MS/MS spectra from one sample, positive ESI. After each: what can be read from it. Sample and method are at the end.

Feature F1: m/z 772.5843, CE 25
772.5889 45 precursor
196.0730 58 C6H15NO4P+
185.0765 44
184.0729 999 C5H15NO4P+
Result: Composition C43H83NO8P+; not identified further. Class: Glycerophospholipids. Eluted at 10.5 min.

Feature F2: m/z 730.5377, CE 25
589.5174 41
184.0729 999 C5H15NO4P+
Result: Likely formula C40H76NO8P ([M+H]+, ion C40H77NO8P+). Class: Glycerophospholipids. Eluted at 10.5 min.

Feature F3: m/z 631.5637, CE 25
631.5642 999 precursor
293.2832 15 C20H37O+
291.2670 28
273.2572 15 C20H33+
267.2671 32
265.2505 16
177.1635 13 C13H21+
175.1480 16 C13H19+
165.1635 14 C12H21+
163.1475 12 C12H19+
151.1478 17 C11H19+
149.1322 21 C11H17+
147.1163 16 C11H15+
137.1322 34 C10H17+
135.1167 48 C10H15+
133.1013 14 C10H13+
123.1168 75 C9H15+
121.1012 64 C9H13+
111.1169 40 C8H15+
109.1012 147 C8H13+
107.0856 29 C8H11+
97.1014 100 C7H13+
95.0858 227 C7H11+
93.0702 35 C7H9+
85.1015 69 C6H13+
83.0859 99 C6H11+
81.0703 170 C6H9+
79.0547 19 C6H7+
Result: Likely formula C41H76O5 ([M+H-H2O]+, ion C41H75O4+). Class: Glycerolipids. Eluted at 10.5 min.

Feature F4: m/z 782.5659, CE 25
782.5662 575 precursor
723.4919 450 C39H73NaO8P+
599.4999 741 C37H68NaO4+
577.5179 305
184.0730 999
146.9815 801 C2H5NaO4P+
86.0968 253 C5H12N+
Result: Composition C42H82NNaO8P+; not identified further. Class: Glycerophospholipids. Eluted at 10.5 min.

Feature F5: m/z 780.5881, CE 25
780.5867 42 precursor
184.0729 999 C5H15NO4P+
86.0968 48 C5H12N+
Result: Composition C45H83NO7P+; not identified further. Class: Glycerophospholipids. Eluted at 10.5 min.

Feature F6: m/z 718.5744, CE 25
718.5734 41 precursor
184.0729 999 C5H15NO4P+
Result: Likely formula C40H80NO7P ([M+H]+, ion C40H81NO7P+). Class: Glycerophospholipids. Eluted at 10.6 min.

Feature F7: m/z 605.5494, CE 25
605.5486 999 precursor
267.2678 40 C18H35O+
265.2521 80 C18H33O+
249.2568 8
247.2417 28 C18H31+
165.1637 15 C12H21+
163.1478 14 C12H19+
153.1268 8 C10H17O+
151.1480 18 C11H19+
149.1322 25 C11H17+
137.1322 31 C10H17+
135.1166 55 C10H15+
125.1324 14 C9H17+
123.1168 59 C9H15+
121.1012 55 C9H13+
113.0963 8 C7H13O+
111.1169 63 C8H15+
109.1013 117 C8H13+
107.0857 17 C8H11+
99.1171 8 C7H15+
97.1014 117 C7H13+
95.0858 185 C7H11+
93.0703 18 C7H9+
85.1015 77 C6H13+
83.0859 113 C6H11+
81.0703 124 C6H9+
79.0546 10 C6H7+
Result: Composition C39H73O4+; not identified further. Class: Glycerolipids. Eluted at 10.6 min.

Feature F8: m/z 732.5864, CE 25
184.0729 999 C5H15NO4P+
Result: Likely formula C41H82NO7P ([M+H]+, ion C41H83NO7P+). Class: Glycerophospholipids. Eluted at 10.6 min.

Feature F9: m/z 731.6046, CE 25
185.0765 64
184.0729 999 C5H15NO4P+
Result: Composition C41H84N2O6P+; not identified further. Class: Sphingolipids. Eluted at 10.6 min.

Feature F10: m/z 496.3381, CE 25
496.3390 470 precursor
478.3285 147 C24H49NO6P+
184.0730 999 C5H15NO4P+
104.1072 739 C5H14NO+
86.0968 46 C5H12N+
Result: Level 3: LPC 16:0 | C24H50NO7P | [M+H]+. Branching and the place of the chain on the backbone are not determined. Eluted at 10.6 min.

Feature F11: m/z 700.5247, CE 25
390.2763 51
364.2602 249 C18H39NO4P+
337.2728 999
311.2574 208 C19H35O3+
266.2837 63 C18H36N+
95.0858 66 C7H11+
81.0703 64
Result: [M+H]+ of PE O-34:3, C39H74NO7P; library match, given at the level the spectrum supports. (ether phosphatidylethanolamine). Eluted at 10.6 min.

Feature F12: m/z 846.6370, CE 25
846.6392 44 precursor
184.0729 999 C5H15NO4P+
Result: Likely formula C50H88NO7P ([M+H]+, ion C50H89NO7P+). Class: Glycerophospholipids. Eluted at 10.6 min.

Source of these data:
Source: Homo sapiens
MS platform: ABI Sciex 6600 TripleTOF
Sample: strain: PLC/PRF/5 (PLC) hepatocellular carcinoma cell line; material: Cultured cells; genotype: circLARP2 knockout; chromatography: HILIC; ACQUITY UPLC BEH Amide (100 x 2.1mm,1.7um)
Dataset: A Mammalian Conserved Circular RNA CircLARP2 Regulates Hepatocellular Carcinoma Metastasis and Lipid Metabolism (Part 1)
